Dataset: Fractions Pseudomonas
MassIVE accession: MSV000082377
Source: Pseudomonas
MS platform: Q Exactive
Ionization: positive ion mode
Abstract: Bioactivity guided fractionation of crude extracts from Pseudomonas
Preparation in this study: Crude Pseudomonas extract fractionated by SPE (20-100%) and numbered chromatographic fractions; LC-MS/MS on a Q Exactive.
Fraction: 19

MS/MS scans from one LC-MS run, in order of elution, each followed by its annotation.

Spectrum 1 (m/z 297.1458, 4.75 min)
#1 95.0856 2
#2 107.0853 3 C8H11+ (loss of C9H11NaO3)
#3 109.1010 2
#4 135.1162 11 C10H15+ (loss of C7H7NaO3)
#5 191.1794 3
#6 209.1906 3
#7 232.9286 7
#8 265.0931 3
#9 265.1195 63 C16H18NaO2+ (loss of CH4O)
#10 297.1455 100 precursor
What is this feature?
C17H22NaO3+; most likely C17H22O3 as [M+Na]+. No structure assigned. This ion alone may not settle the call.

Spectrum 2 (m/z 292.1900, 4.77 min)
#1 197.1323 11 C15H17+ (loss of C2H9NO3)
#2 199.1115 100 C14H15O+ (loss of C3H11NO2)
#3 239.1429 12 C17H19O+ (loss of 2 H2O + NH3)
#4 257.1532 51 C17H21O2+ (loss of H2O + NH3)
#5 275.1637 8 C17H23O3+ (loss of NH3)
Identity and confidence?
Composition C17H26NO3+; not identified further.

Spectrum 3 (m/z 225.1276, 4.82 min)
#1 141.0696 12 C11H9+ (loss of C5H8O)
#2 155.0854 10 C12H11+ (loss of C4H6O)
#3 165.0696 8 C13H9+ (loss of C3H8O)
#4 169.1010 21 C13H13+ (loss of C3H4O)
#5 179.0853 8 C14H11+ (loss of C2H6O)
#6 181.1009 16 C14H13+ (loss of C2H4O)
#7 183.1166 10 C14H15+ (loss of C2H2O)
#8 197.1323 8 C15H17+ (loss of CO)
#9 207.1167 36 C16H15+ (loss of H2O)
#10 225.1273 100 precursor
Which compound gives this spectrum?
Composition C16H17O+; not identified further.
